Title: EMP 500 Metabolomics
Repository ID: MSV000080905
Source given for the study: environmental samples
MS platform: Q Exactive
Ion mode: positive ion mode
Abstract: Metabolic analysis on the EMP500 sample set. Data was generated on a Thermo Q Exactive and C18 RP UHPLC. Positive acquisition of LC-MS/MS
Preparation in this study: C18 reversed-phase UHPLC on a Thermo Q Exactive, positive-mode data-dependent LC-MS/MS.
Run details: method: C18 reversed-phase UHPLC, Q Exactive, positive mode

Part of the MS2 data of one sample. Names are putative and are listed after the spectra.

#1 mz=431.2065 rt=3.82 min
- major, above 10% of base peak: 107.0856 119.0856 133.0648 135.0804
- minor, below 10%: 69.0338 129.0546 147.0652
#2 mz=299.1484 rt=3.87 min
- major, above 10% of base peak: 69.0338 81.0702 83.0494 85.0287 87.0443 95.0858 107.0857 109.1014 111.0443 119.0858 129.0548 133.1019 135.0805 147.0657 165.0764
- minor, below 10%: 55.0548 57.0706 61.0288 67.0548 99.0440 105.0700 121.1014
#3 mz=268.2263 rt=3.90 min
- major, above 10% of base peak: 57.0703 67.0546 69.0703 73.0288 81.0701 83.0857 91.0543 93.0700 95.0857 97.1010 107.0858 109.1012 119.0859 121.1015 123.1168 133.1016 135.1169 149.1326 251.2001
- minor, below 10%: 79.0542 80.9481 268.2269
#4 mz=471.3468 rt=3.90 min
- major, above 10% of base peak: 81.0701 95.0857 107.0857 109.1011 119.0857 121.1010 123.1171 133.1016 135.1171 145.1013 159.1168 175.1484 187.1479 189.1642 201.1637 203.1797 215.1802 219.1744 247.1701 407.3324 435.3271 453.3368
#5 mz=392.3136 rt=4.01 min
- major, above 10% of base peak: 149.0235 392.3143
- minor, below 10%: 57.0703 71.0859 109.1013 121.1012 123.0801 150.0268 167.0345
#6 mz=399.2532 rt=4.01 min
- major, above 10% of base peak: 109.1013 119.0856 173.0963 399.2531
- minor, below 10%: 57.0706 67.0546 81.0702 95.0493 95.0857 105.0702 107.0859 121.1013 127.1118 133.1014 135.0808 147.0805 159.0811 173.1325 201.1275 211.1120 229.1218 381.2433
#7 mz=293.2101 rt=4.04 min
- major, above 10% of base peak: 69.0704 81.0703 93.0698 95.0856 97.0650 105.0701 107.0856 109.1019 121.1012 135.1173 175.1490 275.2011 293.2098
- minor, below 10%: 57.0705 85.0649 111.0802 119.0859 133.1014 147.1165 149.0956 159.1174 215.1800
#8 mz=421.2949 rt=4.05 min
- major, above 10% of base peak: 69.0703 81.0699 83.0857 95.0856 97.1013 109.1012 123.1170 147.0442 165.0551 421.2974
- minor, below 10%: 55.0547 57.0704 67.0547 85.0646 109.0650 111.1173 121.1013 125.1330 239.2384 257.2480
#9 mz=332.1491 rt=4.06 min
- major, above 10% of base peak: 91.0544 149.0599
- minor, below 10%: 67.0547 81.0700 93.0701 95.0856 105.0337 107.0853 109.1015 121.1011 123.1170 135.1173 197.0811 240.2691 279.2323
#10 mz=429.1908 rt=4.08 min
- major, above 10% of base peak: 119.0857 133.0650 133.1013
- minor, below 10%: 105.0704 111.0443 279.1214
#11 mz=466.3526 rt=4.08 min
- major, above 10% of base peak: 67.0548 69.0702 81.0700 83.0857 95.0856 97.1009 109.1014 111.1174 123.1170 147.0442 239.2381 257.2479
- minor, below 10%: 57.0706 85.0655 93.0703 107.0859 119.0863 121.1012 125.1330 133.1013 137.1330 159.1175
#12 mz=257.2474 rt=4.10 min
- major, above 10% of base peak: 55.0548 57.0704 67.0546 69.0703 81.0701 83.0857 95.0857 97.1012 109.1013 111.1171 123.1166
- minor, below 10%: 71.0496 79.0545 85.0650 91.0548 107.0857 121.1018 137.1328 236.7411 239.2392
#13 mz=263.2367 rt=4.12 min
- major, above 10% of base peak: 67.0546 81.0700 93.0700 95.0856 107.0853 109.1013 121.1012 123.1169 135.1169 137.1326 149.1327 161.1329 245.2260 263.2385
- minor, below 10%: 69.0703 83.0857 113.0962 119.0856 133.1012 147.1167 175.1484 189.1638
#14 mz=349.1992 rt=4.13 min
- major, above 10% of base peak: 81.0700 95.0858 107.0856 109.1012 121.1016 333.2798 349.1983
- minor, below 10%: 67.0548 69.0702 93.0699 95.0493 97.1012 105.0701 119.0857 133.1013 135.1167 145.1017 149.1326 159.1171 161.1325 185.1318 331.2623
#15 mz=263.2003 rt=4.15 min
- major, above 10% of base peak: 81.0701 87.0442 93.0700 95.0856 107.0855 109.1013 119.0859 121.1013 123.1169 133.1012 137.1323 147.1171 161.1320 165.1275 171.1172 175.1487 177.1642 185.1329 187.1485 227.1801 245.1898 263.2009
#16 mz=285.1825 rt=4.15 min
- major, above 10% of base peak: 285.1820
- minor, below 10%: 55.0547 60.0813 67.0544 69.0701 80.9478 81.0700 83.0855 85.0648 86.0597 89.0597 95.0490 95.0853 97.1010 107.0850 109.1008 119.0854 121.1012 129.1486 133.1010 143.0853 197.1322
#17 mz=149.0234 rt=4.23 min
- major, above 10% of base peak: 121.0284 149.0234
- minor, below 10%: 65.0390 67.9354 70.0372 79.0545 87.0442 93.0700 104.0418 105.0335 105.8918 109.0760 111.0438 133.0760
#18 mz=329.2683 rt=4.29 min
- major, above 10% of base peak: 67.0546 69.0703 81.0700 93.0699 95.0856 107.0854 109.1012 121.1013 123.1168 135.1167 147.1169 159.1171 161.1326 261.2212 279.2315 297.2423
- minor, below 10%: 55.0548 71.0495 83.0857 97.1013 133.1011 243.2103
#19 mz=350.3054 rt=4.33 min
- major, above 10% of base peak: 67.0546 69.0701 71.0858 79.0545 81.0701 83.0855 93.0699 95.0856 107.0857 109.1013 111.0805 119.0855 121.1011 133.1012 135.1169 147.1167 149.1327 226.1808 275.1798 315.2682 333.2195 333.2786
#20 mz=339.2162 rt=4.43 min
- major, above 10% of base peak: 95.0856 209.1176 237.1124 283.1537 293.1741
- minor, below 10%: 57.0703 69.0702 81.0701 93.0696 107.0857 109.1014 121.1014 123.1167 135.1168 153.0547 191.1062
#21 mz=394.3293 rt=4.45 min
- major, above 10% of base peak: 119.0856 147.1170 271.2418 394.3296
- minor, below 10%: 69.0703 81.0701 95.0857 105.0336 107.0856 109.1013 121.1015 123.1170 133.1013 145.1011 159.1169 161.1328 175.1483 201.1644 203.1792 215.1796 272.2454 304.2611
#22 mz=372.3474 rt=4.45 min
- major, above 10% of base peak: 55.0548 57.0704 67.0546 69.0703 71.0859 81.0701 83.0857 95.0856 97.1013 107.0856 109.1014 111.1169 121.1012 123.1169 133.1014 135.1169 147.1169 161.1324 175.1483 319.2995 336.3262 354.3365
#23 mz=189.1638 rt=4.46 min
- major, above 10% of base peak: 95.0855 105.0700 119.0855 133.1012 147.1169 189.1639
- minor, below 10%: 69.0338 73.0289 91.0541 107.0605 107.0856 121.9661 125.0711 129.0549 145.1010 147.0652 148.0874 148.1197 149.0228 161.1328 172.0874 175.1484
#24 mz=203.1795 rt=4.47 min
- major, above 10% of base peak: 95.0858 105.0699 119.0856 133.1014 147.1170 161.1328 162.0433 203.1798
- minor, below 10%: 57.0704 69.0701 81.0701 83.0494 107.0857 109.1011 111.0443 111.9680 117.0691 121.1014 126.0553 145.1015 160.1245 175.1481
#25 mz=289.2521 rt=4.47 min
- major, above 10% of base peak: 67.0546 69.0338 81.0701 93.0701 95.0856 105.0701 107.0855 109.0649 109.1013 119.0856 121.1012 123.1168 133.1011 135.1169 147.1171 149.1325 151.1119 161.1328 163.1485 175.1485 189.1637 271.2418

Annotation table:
1 (431.2065): Best ion formula, uncertain: C24H31O7+.
Peak formulas, by exact mass: 69.0338: C4H5O+; 107.0856: C8H11+; 119.0856: C9H11+; 129.0546: C6H9O3+; 133.0648: C9H9O+; 135.0804: C9H11O+
2 (299.1484): Likely formula C15H22O6 ([M+H]+, ion C15H23O6+).
Ranked candidates for C15H22O6 [M+H]+: 14% Cc1ccc(C2OCC(O)C(C(O)C(O)CO)O2)cc1C; 11% Cc1ccc(C2OC(CO)C(O)C(C(O)CO)O2)cc1C; 5% Cc1ccc(C2OCC(O)C(C(O)C(O)CO)O2)c(C)c1; 70% none of these
Peak formulas, by exact mass: 55.0548: C4H7+; 57.0706: C4H9+; 61.0288: C2H5O2+; 67.0548: C5H7+; 69.0338: C4H5O+; 81.0702: C6H9+; 83.0494: C5H7O+; 85.0287: C4H5O2+; 87.0443: C4H7O2+; 95.0858: C7H11+; 99.0440: C5H7O2+; 105.0700: C8H9+; 107.0857: C8H11+; 109.1014: C8H13+; 111.0443: C6H7O2+; 119.0858: C9H11+; 121.1014: C9H13+; 129.0548: C6H9O3+; 133.1019: C10H13+; 135.0805: C9H11O+; 147.0657: C6H11O4+; 165.0764: C6H13O5+
3 (268.2263): The ion is C16H30NO2+.
Peak formulas, by exact mass: 57.0703: C4H9+; 67.0546: C5H7+; 69.0703: C5H9+; 73.0288: C3H5O2+; 79.0542: C6H7+; 81.0701: C6H9+; 83.0857: C6H11+; 91.0543: C7H7+; 93.0700: C7H9+; 95.0857: C7H11+; 97.1010: C7H13+; 107.0858: C8H11+; 109.1012: C8H13+; 119.0859: C9H11+; 121.1015: C9H13+; 123.1168: C9H15+; 133.1016: C10H13+; 135.1169: C10H15+; 149.1326: C11H17+; 251.2001: C16H27O2+ (loss of NH3); 268.2269: C16H30NO2+ precursor
4 (471.3468): Likely formula C30H46O4 ([M+H]+, ion C30H47O4+).
Peak formulas, by exact mass: 81.0701: C6H9+; 95.0857: C7H11+; 107.0857: C8H11+; 109.1011: C8H13+; 119.0857: C9H11+; 121.1010: C9H13+; 123.1171: C9H15+; 133.1016: C10H13+; 135.1171: C10H15+; 145.1013: C11H13+; 159.1168: C12H15+; 175.1484: C13H19+; 187.1479: C14H19+; 189.1642: C14H21+; 201.1637: C15H21+; 203.1797: C15H23+; 215.1802: C16H23+; 219.1744: C15H23O+; 247.1701: C16H23O2+; 407.3324: C29H43O+ (loss of CH2O2 + H2O); 435.3271: C30H43O2+ (loss of 2 H2O); 453.3368: C30H45O3+ (loss of H2O)
5 (392.3136): The ion is C24H42NO3+.
Peak formulas, by exact mass: 57.0703: C4H9+; 71.0859: C5H11+; 149.0235: C8H5O3+; 392.3143: C24H42NO3+ precursor
6 (399.2532): The ion is C25H35O4+. Likely class: Prenol lipids.
Peak formulas, by exact mass: 67.0546: C5H7+; 81.0702: C6H9+; 95.0493: C6H7O+; 95.0857: C7H11+; 105.0702: C8H9+; 107.0859: C8H11+; 109.1013: C8H13+; 119.0856: C9H11+; 121.1013: C9H13+; 135.0808: C9H11O+; 147.0805: C10H11O+; 159.0811: C11H11O+; 173.0963: C12H13O+; 201.1275: C14H17O+; 211.1120: C15H15O+; 229.1218: C15H17O2+; 381.2433: C25H33O3+ (loss of H2O); 399.2531: C25H35O4+ precursor
7 (293.2101): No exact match. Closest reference: 8-hydroxy-8-(3-octyloxiran-2-yl)octanoic acid, CCCCCCCCC1OC1C(O)CCCCCCC(=O)O ([M+H-H2O]+ 297.2424), shifted by -4.0313 (-H4). That gives C18H29O3+. The scaffold is a hypothesis.
Peak formulas, by exact mass: 57.0705: C4H9+; 69.0704: C5H9+; 81.0703: C6H9+; 85.0649: C5H9O+; 93.0698: C7H9+; 95.0856: C7H11+; 97.0650: C6H9O+; 105.0701: C8H9+; 107.0856: C8H11+; 109.1019: C8H13+; 111.0802: C7H11O+; 119.0859: C9H11+; 121.1012: C9H13+; 133.1014: C10H13+; 135.1173: C10H15+; 147.1165: C11H15+; 149.0956: C10H13O+; 159.1174: C12H15+; 275.2011: C18H27O2+ (loss of H2O); 293.2098: C18H29O3+ precursor
8 (421.2949): The ion is C25H41O5+.
Peak formulas, by exact mass: 55.0547: C4H7+; 57.0704: C4H9+; 67.0547: C5H7+; 69.0703: C5H9+; 81.0699: C6H9+; 83.0857: C6H11+; 95.0856: C7H11+; 97.1013: C7H13+; 109.0650: C7H9O+; 109.1012: C8H13+; 111.1173: C8H15+; 121.1013: C9H13+; 123.1170: C9H15+; 147.0442: C9H7O2+; 165.0551: C9H9O3+; 257.2480: C16H33O2+; 421.2974: C25H41O5+ precursor
9 (332.1491): Likely formula C18H18O5 ([M+NH4]+, ion C18H22NO5+).
Ranked candidates for C18H18O5 [M+NH4]+: 30% Diethylene glycol dibenzoate, O=C(OCCOCCOC(=O)c1ccccc1)c1ccccc1; 4% 2-phenyl-2-[(2-phenyl-1,3-dioxolan-2-yl)oxy]-1,3-dioxolane, c1ccc(C2(OC3(c4ccccc4)OCCO3)OCCO2)cc1; 66% none of these
Peak formulas, by exact mass: 67.0547: C5H7+; 81.0700: C6H9+; 91.0544: C7H7+; 95.0856: C7H11+; 105.0337: C7H5O+; 107.0853: C8H11+; 109.1015: C8H13+; 121.1011: C9H13+; 123.1170: C9H15+; 149.0599: C9H9O2+; 197.0811: C10H13O4+
10 (429.1908): Best ion formula, uncertain: C24H29O7+.
Peak formulas, by exact mass: 105.0704: C8H9+; 119.0857: C9H11+; 133.0650: C9H9O+; 133.1013: C10H13+
11 (466.3526): Likely formula C27H44O5 ([M+NH4]+, ion C27H48NO5+).
Peak formulas, by exact mass: 57.0706: C4H9+; 67.0548: C5H7+; 69.0702: C5H9+; 81.0700: C6H9+; 83.0857: C6H11+; 85.0655: C5H9O+; 93.0703: C7H9+; 95.0856: C7H11+; 97.1009: C7H13+; 107.0859: C8H11+; 109.1014: C8H13+; 111.1174: C8H15+; 119.0863: C9H11+; 121.1012: C9H13+; 123.1170: C9H15+; 125.1330: C9H17+; 133.1013: C10H13+; 137.1330: C10H17+; 147.0442: C9H7O2+; 159.1175: C12H15+; 239.2381: C16H31O+; 257.2479: C16H33O2+
12 (257.2474): The ion is C16H33O2+. Co-elutes with 11, which gives this ion as a fragment: possibly formed in the source.
Peak formulas, by exact mass: 55.0548: C4H7+; 57.0704: C4H9+; 67.0546: C5H7+; 69.0703: C5H9+; 71.0496: C4H7O+; 81.0701: C6H9+; 83.0857: C6H11+; 95.0857: C7H11+; 97.1012: C7H13+; 109.1013: C8H13+; 111.1171: C8H15+; 123.1166: C9H15+; 137.1328: C10H17+
13 (263.2367): The ion is C18H31O+.
Peak formulas, by exact mass: 67.0546: C5H7+; 69.0703: C5H9+; 81.0700: C6H9+; 83.0857: C6H11+; 93.0700: C7H9+; 95.0856: C7H11+; 107.0853: C8H11+; 109.1013: C8H13+; 113.0962: C7H13O+; 119.0856: C9H11+; 121.1012: C9H13+; 123.1169: C9H15+; 133.1012: C10H13+; 135.1169: C10H15+; 137.1326: C10H17+; 147.1167: C11H15+; 149.1327: C11H17+; 161.1329: C12H17+; 175.1484: C13H19+ (loss of C5H12O); 189.1638: C14H21+ (loss of C4H10O); 245.2260: C18H29+ (loss of H2O); 263.2385: C18H31O+ precursor
14 (349.1992): Formula only (level 4): C18H30O5, [M+Na]+.
Peak formulas, by exact mass: 67.0548: C5H7+; 69.0702: C5H9+; 81.0700: C6H9+; 93.0699: C7H9+; 95.0493: C6H7O+; 95.0858: C7H11+; 97.1012: C7H13+; 105.0701: C8H9+; 107.0856: C8H11+; 109.1012: C8H13+; 119.0857: C9H11+; 121.1016: C9H13+; 133.1013: C10H13+; 135.1167: C10H15+; 145.1017: C11H13+; 149.1326: C11H17+; 159.1171: C12H15+; 161.1325: C12H17+; 185.1318: C14H17+; 349.1983: C18H30NaO5+ precursor
15 (263.2003): The ion is C17H27O2+.
Peak formulas, by exact mass: 81.0701: C6H9+; 87.0442: C4H7O2+; 93.0700: C7H9+; 95.0856: C7H11+; 107.0855: C8H11+; 109.1013: C8H13+; 119.0859: C9H11+; 121.1013: C9H13+; 123.1169: C9H15+; 133.1012: C10H13+; 137.1323: C10H17+; 147.1171: C11H15+; 161.1320: C12H17+; 165.1275: C11H17O+ (loss of C6H10O); 175.1487: C13H19+ (loss of C4H8O2); 177.1642: C13H21+ (loss of C4H6O2); 185.1329: C14H17+ (loss of C3H10O2); 187.1485: C14H19+ (loss of C3H8O2); 227.1801: C17H23+ (loss of 2 H2O); 245.1898: C17H25O+ (loss of H2O); 263.2009: C17H27O2+ precursor
16 (285.1825): The ion is C17H26NaO2+. Another ion of the same compound would help confirm this.
Peak formulas, by exact mass: 55.0547: C4H7+; 67.0544: C5H7+; 69.0701: C5H9+; 81.0700: C6H9+; 83.0855: C6H11+; 85.0648: C5H9O+; 95.0490: C6H7O+; 95.0853: C7H11+; 97.1010: C7H13+; 107.0850: C8H11+; 109.1008: C8H13+; 119.0854: C9H11+; 121.1012: C9H13+; 133.1010: C10H13+; 143.0853: C11H11+; 197.1322: C15H17+ (loss of C2H9NaO2); 285.1820: C17H26NaO2+ precursor
17 (149.0234): The ion is C8H5O3+.
Peak formulas, by exact mass: 65.0390: C5H5+ (loss of C3O3); 105.0335: C7H5O+ (loss of CO2); 121.0284: C7H5O2+ (loss of CO); 149.0234: C8H5O3+ precursor
18 (329.2683): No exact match. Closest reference: FA 18:1;O methyl ester ([M+H-H2O]+ 295.2632), shifted by +34.0055 (+H2O2). That gives C19H37O4+. The link is tentative.
Peak formulas, by exact mass: 55.0548: C4H7+; 67.0546: C5H7+; 69.0703: C5H9+; 81.0700: C6H9+; 83.0857: C6H11+; 93.0699: C7H9+; 95.0856: C7H11+; 97.1013: C7H13+; 107.0854: C8H11+; 109.1012: C8H13+; 121.1013: C9H13+; 123.1168: C9H15+; 133.1011: C10H13+; 135.1167: C10H15+; 147.1169: C11H15+; 161.1326: C12H17+; 279.2315: C18H31O2+ (loss of CH6O2); 297.2423: C18H33O3+ (loss of CH4O)
19 (350.3054): The ion is C22H40NO2+.
Peak formulas, by exact mass: 67.0546: C5H7+; 69.0701: C5H9+; 71.0858: C5H11+; 79.0545: C6H7+; 81.0701: C6H9+; 83.0855: C6H11+; 93.0699: C7H9+; 95.0856: C7H11+; 107.0857: C8H11+; 109.1013: C8H13+; 111.0805: C7H11O+; 119.0855: C9H11+; 121.1011: C9H13+; 133.1012: C10H13+; 135.1169: C10H15+; 147.1167: C11H15+; 149.1327: C11H17+; 226.1808: C13H24NO2+; 315.2682: C22H35O+ (loss of H2O + NH3); 333.2786: C22H37O2+ (loss of NH3)
20 (339.2162): Likely formula C19H30O5 ([M+H]+, ion C19H31O5+).
Peak formulas, by exact mass: 57.0703: C4H9+; 69.0702: C5H9+; 93.0696: C7H9+; 95.0856: C7H11+; 109.1014: C8H13+; 123.1167: C9H15+; 153.0547: C8H9O3+; 191.1062: C12H15O2+; 209.1176: C12H17O3+; 237.1124: C13H17O4+; 283.1537: C15H23O5+ (loss of C4H8); 293.1741: C17H25O4+ (loss of C2H6O)
21 (394.3293): The ion is C22H45NNaO3+. Another ion of the same compound would help confirm this.
Peak formulas, by exact mass: 69.0703: C5H9+; 81.0701: C6H9+; 95.0857: C7H11+; 107.0856: C8H11+; 109.1013: C8H13+; 119.0856: C9H11+; 121.1015: C9H13+; 123.1170: C9H15+; 133.1013: C10H13+; 145.1011: C11H13+; 147.1170: C11H15+; 159.1169: C12H15+; 161.1328: C12H17+; 175.1483: C13H19+; 201.1644: C15H21+; 203.1792: C15H23+; 215.1796: C16H23+; 271.2418: C20H31+; 304.2611: C18H35NNaO+ (loss of C4H10O2); 394.3296: C22H45NNaO3+ precursor
22 (372.3474): The ion is C22H46NO3+.
Peak formulas, by exact mass: 55.0548: C4H7+; 57.0704: C4H9+; 67.0546: C5H7+; 69.0703: C5H9+; 71.0859: C5H11+; 81.0701: C6H9+; 83.0857: C6H11+; 95.0856: C7H11+; 97.1013: C7H13+; 107.0856: C8H11+; 109.1014: C8H13+; 111.1169: C8H15+; 121.1012: C9H13+; 123.1169: C9H15+; 133.1014: C10H13+; 135.1169: C10H15+; 147.1169: C11H15+; 161.1324: C12H17+; 175.1483: C13H19+; 319.2995: C22H39O+ (loss of 2 H2O + NH3); 336.3262: C22H42NO+ (loss of 2 H2O); 354.3365: C22H44NO2+ (loss of H2O)
23 (189.1638): The ion is C14H21+.
Peak formulas, by exact mass: 91.0541: C7H7+ (loss of C7H14); 95.0855: C7H11+ (loss of C7H10); 105.0700: C8H9+ (loss of C6H12); 107.0856: C8H11+ (loss of C6H10); 119.0855: C9H11+ (loss of C5H10); 133.1012: C10H13+ (loss of C4H8); 145.1010: C11H13+ (loss of C3H8); 147.1169: C11H15+ (loss of C3H6); 161.1328: C12H17+ (loss of C2H4); 175.1484: C13H19+ (loss of CH2); 189.1639: C14H21+ precursor
24 (203.1795): The ion is C15H23+.
Peak formulas, by exact mass: 57.0704: C4H9+; 69.0701: C5H9+; 81.0701: C6H9+; 95.0858: C7H11+; 105.0699: C8H9+ (loss of C7H14); 107.0857: C8H11+ (loss of C7H12); 109.1011: C8H13+ (loss of C7H10); 117.0691: C9H9+ (loss of C6H14); 119.0856: C9H11+ (loss of C6H12); 121.1014: C9H13+ (loss of C6H10); 133.1014: C10H13+ (loss of C5H10); 145.1015: C11H13+ (loss of C4H10); 147.1170: C11H15+ (loss of C4H8); 161.1328: C12H17+ (loss of C3H6); 175.1481: C13H19+ (loss of C2H4); 203.1798: C15H23+ precursor
25 (289.2521): The ion is C20H33O+.
Peak formulas, by exact mass: 67.0546: C5H7+; 69.0338: C4H5O+; 81.0701: C6H9+; 93.0701: C7H9+; 95.0856: C7H11+; 105.0701: C8H9+; 107.0855: C8H11+; 109.0649: C7H9O+; 109.1013: C8H13+; 119.0856: C9H11+; 121.1012: C9H13+; 123.1168: C9H15+; 133.1011: C10H13+; 135.1169: C10H15+; 147.1171: C11H15+; 149.1325: C11H17+; 151.1119: C10H15O+; 161.1328: C12H17+; 163.1485: C12H19+; 175.1485: C13H19+; 189.1637: C14H21+; 271.2418: C20H31+ (loss of H2O)
